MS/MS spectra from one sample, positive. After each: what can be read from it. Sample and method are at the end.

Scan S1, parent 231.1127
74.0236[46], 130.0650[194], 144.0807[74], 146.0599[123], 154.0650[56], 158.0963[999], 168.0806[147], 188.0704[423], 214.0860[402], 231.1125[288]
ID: C13H14N2O2, seen as [M+H]+. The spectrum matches Tetrahydroharman-3-carboxylic acid, CC1NC(C(=O)O)Cc2c1[nH]c1ccccc21 (MSI level 2). Belongs to Harmala alkaloids.
Peak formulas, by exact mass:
  74.0236: C2H4NO2+
  130.0650: C9H8N+ indolylmethyl (quinolinium)
  144.0807: C10H10N+
  146.0599: C9H8NO+
  154.0650: C11H8N+
  158.0963: C11H12N+
  168.0806: C12H10N+
  188.0704: C11H10NO2+
  214.0860: C13H12NO2+
  231.1125: C13H15N2O2+ precursor

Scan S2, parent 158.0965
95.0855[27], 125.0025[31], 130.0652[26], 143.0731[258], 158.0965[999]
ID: The ion is C11H12N+. May be an in-source fragment.
Peak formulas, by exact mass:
  130.0652: C9H8N+
  143.0731: C10H9N+•
  158.0965: C11H12N+ precursor

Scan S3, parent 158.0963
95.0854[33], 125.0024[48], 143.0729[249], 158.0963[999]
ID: The ion is C11H12N+. May be an in-source fragment.
Peak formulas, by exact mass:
  143.0729: C10H9N+•
  158.0963: C11H12N+ precursor

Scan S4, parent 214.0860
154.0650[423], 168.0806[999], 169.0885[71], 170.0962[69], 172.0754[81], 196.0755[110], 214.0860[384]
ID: The ion is C13H12NO2+.
Peak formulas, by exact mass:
  154.0650: C11H8N+
  168.0806: C12H10N+
  170.0962: C12H12N+
  172.0754: C11H10NO+
  196.0755: C13H10NO+
  214.0860: C13H12NO2+ precursor

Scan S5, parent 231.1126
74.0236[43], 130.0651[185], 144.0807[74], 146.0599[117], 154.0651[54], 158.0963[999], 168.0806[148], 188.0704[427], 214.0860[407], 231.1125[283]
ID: C13H14N2O2, seen as [M+H]+. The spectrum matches Tetrahydroharman-3-carboxylic acid, CC1NC(C(=O)O)Cc2c1[nH]c1ccccc21 (MSI level 2). (Harmala alkaloids).
Peak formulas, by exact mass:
  74.0236: C2H4NO2+
  130.0651: C9H8N+ indolylmethyl (quinolinium)
  144.0807: C10H10N+
  146.0599: C9H8NO+
  154.0651: C11H8N+
  158.0963: C11H12N+
  168.0806: C12H10N+
  188.0704: C11H10NO2+
  214.0860: C13H12NO2+
  231.1125: C13H15N2O2+ precursor

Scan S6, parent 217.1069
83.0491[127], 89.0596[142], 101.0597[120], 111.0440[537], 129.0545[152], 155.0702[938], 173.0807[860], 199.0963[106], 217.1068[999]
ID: The ion is C10H17O5+.
Peak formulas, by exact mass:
  83.0491: C5H7O+
  89.0596: C4H9O2+
  101.0597: C5H9O2+
  111.0440: C6H7O2+
  129.0545: C6H9O3+
  155.0702: C8H11O3+
  173.0807: C8H13O4+
  199.0963: C10H15O4+
  217.1068: C10H17O5+ precursor

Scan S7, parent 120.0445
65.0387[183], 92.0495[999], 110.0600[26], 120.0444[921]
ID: [M+H-H2O]+ of C7H7NO2: 2-Aminobenzoic acid, Nc1ccccc1C(=O)O.
Chance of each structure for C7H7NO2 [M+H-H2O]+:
  2-Aminobenzoic acid, Nc1ccccc1C(=O)O 0.94
  none of these 0.06
Peak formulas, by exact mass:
  65.0387: C5H5+
  92.0495: C6H6N+
  120.0444: C7H6NO+ precursor

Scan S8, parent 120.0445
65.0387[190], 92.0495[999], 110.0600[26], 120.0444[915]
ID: [M+H-H2O]+ of C7H7NO2: 2-Aminobenzoic acid, Nc1ccccc1C(=O)O.
Chance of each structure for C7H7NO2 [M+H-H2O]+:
  2-Aminobenzoic acid, Nc1ccccc1C(=O)O 0.94
  none of these 0.06
Peak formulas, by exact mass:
  65.0387: C5H5+
  92.0495: C6H6N+
  120.0444: C7H6NO+ precursor

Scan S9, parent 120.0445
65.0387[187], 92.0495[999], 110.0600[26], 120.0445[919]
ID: [M+H-H2O]+ of C7H7NO2: 2-Aminobenzoic acid, Nc1ccccc1C(=O)O.
Chance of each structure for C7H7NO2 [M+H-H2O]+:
  2-Aminobenzoic acid, Nc1ccccc1C(=O)O 0.94
  none of these 0.06
Peak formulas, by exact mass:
  65.0387: C5H5+
  92.0495: C6H6N+
  120.0445: C7H6NO+ precursor

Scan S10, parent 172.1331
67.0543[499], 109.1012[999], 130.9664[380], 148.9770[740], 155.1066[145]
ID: The ion is C9H18NO2+.
Peak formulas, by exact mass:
  67.0543: C5H7+
  109.1012: C8H13+
  155.1066: C9H15O2+

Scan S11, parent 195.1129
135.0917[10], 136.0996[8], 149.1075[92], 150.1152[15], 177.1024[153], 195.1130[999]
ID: Likely formula C10H14N2O2 ([M+H]+, ion C10H15N2O2+).
Chance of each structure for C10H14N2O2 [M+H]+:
  Cc1nc(C)c(CCC(=O)O)nc1C (in silico) 0.14
  none of these 0.86
Peak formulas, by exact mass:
  135.0917: C8H11N2+
  149.1075: C9H13N2+
  150.1152: C9H14N2+•
  177.1024: C10H13N2O+
  195.1130: C10H15N2O2+ precursor

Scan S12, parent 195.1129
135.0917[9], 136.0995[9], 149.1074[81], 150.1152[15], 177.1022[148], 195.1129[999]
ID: Likely formula C10H14N2O2 ([M+H]+, ion C10H15N2O2+).
Chance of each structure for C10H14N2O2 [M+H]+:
  Cc1nc(C)c(CCC(=O)O)nc1C (in silico) 0.14
  none of these 0.86
Peak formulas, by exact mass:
  135.0917: C8H11N2+
  149.1074: C9H13N2+
  150.1152: C9H14N2+•
  177.1022: C10H13N2O+
  195.1129: C10H15N2O2+ precursor

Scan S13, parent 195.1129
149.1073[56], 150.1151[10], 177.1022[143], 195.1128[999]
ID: Likely formula C10H14N2O2 ([M+H]+, ion C10H15N2O2+).
Chance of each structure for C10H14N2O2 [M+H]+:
  Cc1nc(C)c(CCC(=O)O)nc1C (in silico) 0.14
  none of these 0.86
Peak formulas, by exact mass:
  149.1073: C9H13N2+
  177.1022: C10H13N2O+
  195.1128: C10H15N2O2+ precursor

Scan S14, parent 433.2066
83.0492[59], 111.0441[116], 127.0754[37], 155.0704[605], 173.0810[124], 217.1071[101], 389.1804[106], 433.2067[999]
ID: The ion is C20H33O10+. Class: Carboxylic acids and derivatives.
Peak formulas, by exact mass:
  83.0492: C5H7O+
  111.0441: C6H7O2+
  127.0754: C7H11O2+
  155.0704: C8H11O3+
  173.0810: C8H13O4+
  217.1071: C10H17O5+
  389.1804: C18H29O9+
  433.2067: C20H33O10+ precursor

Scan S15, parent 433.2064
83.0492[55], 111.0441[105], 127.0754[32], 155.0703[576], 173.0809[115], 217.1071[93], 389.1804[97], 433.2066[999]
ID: The ion is C20H33O10+. Class: Carboxylic acids and derivatives.
Peak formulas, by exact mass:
  83.0492: C5H7O+
  111.0441: C6H7O2+
  127.0754: C7H11O2+
  155.0703: C8H11O3+
  173.0809: C8H13O4+
  217.1071: C10H17O5+
  389.1804: C18H29O9+
  433.2066: C20H33O10+ precursor

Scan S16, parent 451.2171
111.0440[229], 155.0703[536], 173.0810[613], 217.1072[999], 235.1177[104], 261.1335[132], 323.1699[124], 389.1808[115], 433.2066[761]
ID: Likely formula C20H34O11 ([M+H]+, ion C20H35O11+). Class: Carboxylic acids and derivatives.
Chance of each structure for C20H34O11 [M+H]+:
  O=C(O)CCCCC(=O)OCCOCCOC(=O)CCCCC(=O)OCCOCCO (in silico) 0.08
  O=C(CCCCC(=O)OCCOCCOC(=O)CCCCC(=O)OCCO)OCCO (in silico) 0.06
  none of these 0.86
Peak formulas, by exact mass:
  111.0440: C6H7O2+
  155.0703: C8H11O3+
  173.0810: C8H13O4+
  217.1072: C10H17O5+
  235.1177: C10H19O6+
  261.1335: C12H21O6+
  323.1699: C14H27O8+
  389.1808: C18H29O9+
  433.2066: C20H33O10+

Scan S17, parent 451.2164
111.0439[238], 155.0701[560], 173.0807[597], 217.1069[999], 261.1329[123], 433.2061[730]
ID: Likely formula C20H34O11 ([M+H]+, ion C20H35O11+). Class: Carboxylic acids and derivatives.
Chance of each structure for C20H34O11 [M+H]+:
  O=C(O)CCCCC(=O)OCCOCCOC(=O)CCCCC(=O)OCCOCCO (in silico) 0.08
  O=C(CCCCC(=O)OCCOCCOC(=O)CCCCC(=O)OCCO)OCCO (in silico) 0.06
  none of these 0.86
Peak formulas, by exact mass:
  111.0439: C6H7O2+
  155.0701: C8H11O3+
  173.0807: C8H13O4+
  217.1069: C10H17O5+
  261.1329: C12H21O6+
  433.2061: C20H33O10+

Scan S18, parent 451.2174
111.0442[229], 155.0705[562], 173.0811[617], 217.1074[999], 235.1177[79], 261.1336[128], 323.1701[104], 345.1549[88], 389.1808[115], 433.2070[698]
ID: Likely formula C20H34O11 ([M+H]+, ion C20H35O11+). Class: Carboxylic acids and derivatives.
Chance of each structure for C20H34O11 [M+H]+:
  O=C(O)CCCCC(=O)OCCOCCOC(=O)CCCCC(=O)OCCOCCO (in silico) 0.08
  O=C(CCCCC(=O)OCCOCCOC(=O)CCCCC(=O)OCCO)OCCO (in silico) 0.06
  none of these 0.86
Peak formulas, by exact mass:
  111.0442: C6H7O2+
  155.0705: C8H11O3+
  173.0811: C8H13O4+
  217.1074: C10H17O5+
  235.1177: C10H19O6+
  261.1336: C12H21O6+
  323.1701: C14H27O8+
  345.1549: C16H25O8+
  389.1808: C18H29O9+
  433.2070: C20H33O10+

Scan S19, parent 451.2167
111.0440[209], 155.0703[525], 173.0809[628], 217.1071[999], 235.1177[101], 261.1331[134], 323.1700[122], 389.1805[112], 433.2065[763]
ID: Likely formula C20H34O11 ([M+H]+, ion C20H35O11+). Class: Carboxylic acids and derivatives.
Chance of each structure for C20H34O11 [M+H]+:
  O=C(O)CCCCC(=O)OCCOCCOC(=O)CCCCC(=O)OCCOCCO (in silico) 0.08
  O=C(CCCCC(=O)OCCOCCOC(=O)CCCCC(=O)OCCO)OCCO (in silico) 0.06
  none of these 0.86
Peak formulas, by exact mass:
  111.0440: C6H7O2+
  155.0703: C8H11O3+
  173.0809: C8H13O4+
  217.1071: C10H17O5+
  235.1177: C10H19O6+
  261.1331: C12H21O6+
  323.1700: C14H27O8+
  389.1805: C18H29O9+
  433.2065: C20H33O10+

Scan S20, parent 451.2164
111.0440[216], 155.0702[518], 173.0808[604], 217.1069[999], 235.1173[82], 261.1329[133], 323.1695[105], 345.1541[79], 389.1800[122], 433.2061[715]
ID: Likely formula C20H34O11 ([M+H]+, ion C20H35O11+). Class: Carboxylic acids and derivatives.
Chance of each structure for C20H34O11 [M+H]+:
  O=C(O)CCCCC(=O)OCCOCCOC(=O)CCCCC(=O)OCCOCCO (in silico) 0.08
  O=C(CCCCC(=O)OCCOCCOC(=O)CCCCC(=O)OCCO)OCCO (in silico) 0.06
  none of these 0.86
Peak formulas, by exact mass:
  111.0440: C6H7O2+
  155.0702: C8H11O3+
  173.0808: C8H13O4+
  217.1069: C10H17O5+
  235.1173: C10H19O6+
  261.1329: C12H21O6+
  323.1695: C14H27O8+
  345.1541: C16H25O8+
  389.1800: C18H29O9+
  433.2061: C20H33O10+

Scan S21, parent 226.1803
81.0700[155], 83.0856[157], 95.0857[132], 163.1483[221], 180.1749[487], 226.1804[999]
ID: Likely formula C13H23NO2 ([M+H]+, ion C13H24NO2+). Class: Carboxylic acids and derivatives.
Chance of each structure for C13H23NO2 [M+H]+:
  1-amino-4-cyclohexylcyclohexane-1-carboxylic acid, NC1(C(=O)O)CCC(C2CCCCC2)CC1 0.17
  4-amino-1-cyclohexylcyclohexane-1-carboxylic acid, NC1CCC(C(=O)O)(C2CCCCC2)CC1 0.09
  NC(CC1CCCC2CCCCC21)C(=O)O 0.09
  none of these 0.65
Peak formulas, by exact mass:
  81.0700: C6H9+
  83.0856: C6H11+
  95.0857: C7H11+
  163.1483: C12H19+
  180.1749: C12H22N+
  226.1804: C13H24NO2+ precursor

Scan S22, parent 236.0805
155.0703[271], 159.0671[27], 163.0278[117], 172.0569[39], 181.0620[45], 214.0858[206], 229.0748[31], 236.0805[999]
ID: Unassigned.

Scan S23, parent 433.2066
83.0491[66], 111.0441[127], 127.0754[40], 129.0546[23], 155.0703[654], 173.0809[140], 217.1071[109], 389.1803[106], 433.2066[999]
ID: The ion is C20H33O10+. Class: Carboxylic acids and derivatives.
Peak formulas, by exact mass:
  83.0491: C5H7O+
  111.0441: C6H7O2+
  127.0754: C7H11O2+
  155.0703: C8H11O3+
  173.0809: C8H13O4+
  217.1071: C10H17O5+
  389.1803: C18H29O9+
  433.2066: C20H33O10+ precursor

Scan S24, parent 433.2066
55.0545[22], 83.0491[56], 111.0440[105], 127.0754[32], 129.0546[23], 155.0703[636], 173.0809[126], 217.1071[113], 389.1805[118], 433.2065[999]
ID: The ion is C20H33O10+. Class: Carboxylic acids and derivatives.
Peak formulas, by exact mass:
  83.0491: C5H7O+
  111.0440: C6H7O2+
  127.0754: C7H11O2+
  155.0703: C8H11O3+
  173.0809: C8H13O4+
  217.1071: C10H17O5+
  389.1805: C18H29O9+
  433.2065: C20H33O10+ precursor

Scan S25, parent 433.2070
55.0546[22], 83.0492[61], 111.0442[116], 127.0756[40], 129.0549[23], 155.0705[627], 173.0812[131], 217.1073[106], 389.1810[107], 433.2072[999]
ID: The ion is C20H33O10+. Class: Carboxylic acids and derivatives.
Peak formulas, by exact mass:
  83.0492: C5H7O+
  111.0442: C6H7O2+
  127.0756: C7H11O2+
  155.0705: C8H11O3+
  173.0812: C8H13O4+
  217.1073: C10H17O5+
  389.1810: C18H29O9+
  433.2072: C20H33O10+ precursor

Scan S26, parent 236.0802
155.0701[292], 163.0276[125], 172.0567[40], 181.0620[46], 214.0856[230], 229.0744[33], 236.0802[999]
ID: Not annotated.

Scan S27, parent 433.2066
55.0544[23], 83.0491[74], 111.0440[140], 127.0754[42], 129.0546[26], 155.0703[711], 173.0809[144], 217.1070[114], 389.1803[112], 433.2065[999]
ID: The ion is C20H33O10+. Class: Carboxylic acids and derivatives.
Peak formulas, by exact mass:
  83.0491: C5H7O+
  111.0440: C6H7O2+
  127.0754: C7H11O2+
  155.0703: C8H11O3+
  173.0809: C8H13O4+
  217.1070: C10H17O5+
  389.1803: C18H29O9+
  433.2065: C20H33O10+ precursor

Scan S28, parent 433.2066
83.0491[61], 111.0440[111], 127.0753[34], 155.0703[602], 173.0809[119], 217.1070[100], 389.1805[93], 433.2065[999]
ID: The ion is C20H33O10+. Class: Carboxylic acids and derivatives.
Peak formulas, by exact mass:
  83.0491: C5H7O+
  111.0440: C6H7O2+
  127.0753: C7H11O2+
  155.0703: C8H11O3+
  173.0809: C8H13O4+
  217.1070: C10H17O5+
  389.1805: C18H29O9+
  433.2065: C20H33O10+ precursor

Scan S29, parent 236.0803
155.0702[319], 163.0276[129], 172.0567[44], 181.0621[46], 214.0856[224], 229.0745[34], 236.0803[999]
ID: Not annotated.

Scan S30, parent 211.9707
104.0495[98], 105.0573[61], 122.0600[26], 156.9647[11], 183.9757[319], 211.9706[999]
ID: The ion is C8H7BrNO+.
Chance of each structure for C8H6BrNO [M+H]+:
  4-bromo-1,3-dihydroindol-2-one, O=C1Cc2c(Br)cccc2N1 0.04
  5-Bromooxindole, O=C1Cc2cc(Br)ccc2N1 0.04
  7-bromo-1,3-dihydroindol-2-one, O=C1Cc2cccc(Br)c2N1 0.03
  none of these 0.89
Peak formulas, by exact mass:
  104.0495: C7H6N+
  105.0573: C7H7N+•
  183.9757: C7H7BrN+
  211.9706: C8H7BrNO+ precursor

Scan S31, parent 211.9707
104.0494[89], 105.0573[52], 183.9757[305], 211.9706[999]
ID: The ion is C8H7BrNO+.
Chance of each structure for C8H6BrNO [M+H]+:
  4-bromo-1,3-dihydroindol-2-one, O=C1Cc2c(Br)cccc2N1 0.04
  5-Bromooxindole, O=C1Cc2cc(Br)ccc2N1 0.04
  7-bromo-1,3-dihydroindol-2-one, O=C1Cc2cccc(Br)c2N1 0.03
  none of these 0.89
Peak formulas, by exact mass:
  104.0494: C7H6N+
  105.0573: C7H7N+•
  183.9757: C7H7BrN+
  211.9706: C8H7BrNO+ precursor

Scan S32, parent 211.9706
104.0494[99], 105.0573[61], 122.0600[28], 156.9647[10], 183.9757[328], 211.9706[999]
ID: The ion is C8H7BrNO+.
Chance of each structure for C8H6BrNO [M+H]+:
  4-bromo-1,3-dihydroindol-2-one, O=C1Cc2c(Br)cccc2N1 0.04
  5-Bromooxindole, O=C1Cc2cc(Br)ccc2N1 0.04
  7-bromo-1,3-dihydroindol-2-one, O=C1Cc2cccc(Br)c2N1 0.03
  none of these 0.89
Peak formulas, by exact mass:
  104.0494: C7H6N+
  105.0573: C7H7N+•
  183.9757: C7H7BrN+
  211.9706: C8H7BrNO+ precursor

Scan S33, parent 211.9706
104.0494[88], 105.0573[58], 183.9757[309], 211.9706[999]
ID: The ion is C8H7BrNO+.
Chance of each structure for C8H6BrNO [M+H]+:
  4-bromo-1,3-dihydroindol-2-one, O=C1Cc2c(Br)cccc2N1 0.04
  5-Bromooxindole, O=C1Cc2cc(Br)ccc2N1 0.04
  7-bromo-1,3-dihydroindol-2-one, O=C1Cc2cccc(Br)c2N1 0.03
  none of these 0.89
Peak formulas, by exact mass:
  104.0494: C7H6N+
  105.0573: C7H7N+•
  183.9757: C7H7BrN+
  211.9706: C8H7BrNO+ precursor

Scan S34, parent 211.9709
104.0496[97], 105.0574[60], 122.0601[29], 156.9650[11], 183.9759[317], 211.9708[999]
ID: The ion is C8H7BrNO+.
Chance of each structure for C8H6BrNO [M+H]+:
  4-bromo-1,3-dihydroindol-2-one, O=C1Cc2c(Br)cccc2N1 0.04
  5-Bromooxindole, O=C1Cc2cc(Br)ccc2N1 0.04
  7-bromo-1,3-dihydroindol-2-one, O=C1Cc2cccc(Br)c2N1 0.03
  none of these 0.89
Peak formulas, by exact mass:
  104.0496: C7H6N+
  105.0574: C7H7N+•
  183.9759: C7H7BrN+
  211.9708: C8H7BrNO+ precursor

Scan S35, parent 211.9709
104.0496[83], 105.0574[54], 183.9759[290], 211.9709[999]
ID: The ion is C8H7BrNO+.
Chance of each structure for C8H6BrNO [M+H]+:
  4-bromo-1,3-dihydroindol-2-one, O=C1Cc2c(Br)cccc2N1 0.04
  5-Bromooxindole, O=C1Cc2cc(Br)ccc2N1 0.04
  7-bromo-1,3-dihydroindol-2-one, O=C1Cc2cccc(Br)c2N1 0.03
  none of these 0.89
Peak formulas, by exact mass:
  104.0496: C7H6N+
  105.0574: C7H7N+•
  183.9759: C7H7BrN+
  211.9709: C8H7BrNO+ precursor

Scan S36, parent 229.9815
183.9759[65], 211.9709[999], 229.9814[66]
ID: Likely formula C8H8BrNO2 ([M+H]+, ion C8H9BrNO2+). Class: Benzene and substituted derivatives.
Chance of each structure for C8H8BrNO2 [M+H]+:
  2-amino-3-bromo-5-methylbenzoic acid, Cc1cc(Br)c(N)c(C(=O)O)c1 0.07
  2-amino-5-bromo-3-methylbenzoic acid, Cc1cc(Br)cc(C(=O)O)c1N 0.06
  none of these 0.87
Peak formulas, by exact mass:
  183.9759: C7H7BrN+
  211.9709: C8H7BrNO+
  229.9814: C8H9BrNO2+ precursor

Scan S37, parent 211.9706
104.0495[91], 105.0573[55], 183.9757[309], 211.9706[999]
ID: The ion is C8H7BrNO+.
Chance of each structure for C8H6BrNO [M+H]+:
  4-bromo-1,3-dihydroindol-2-one, O=C1Cc2c(Br)cccc2N1 0.04
  5-Bromooxindole, O=C1Cc2cc(Br)ccc2N1 0.04
  7-bromo-1,3-dihydroindol-2-one, O=C1Cc2cccc(Br)c2N1 0.03
  none of these 0.89
Peak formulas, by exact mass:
  104.0495: C7H6N+
  105.0573: C7H7N+•
  183.9757: C7H7BrN+
  211.9706: C8H7BrNO+ precursor

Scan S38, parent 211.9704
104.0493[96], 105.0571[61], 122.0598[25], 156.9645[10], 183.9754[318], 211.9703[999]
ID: The ion is C8H7BrNO+.
Peak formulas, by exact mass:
  104.0493: C7H6N+
  105.0571: C7H7N+•
  183.9754: C7H7BrN+
  211.9703: C8H7BrNO+ precursor
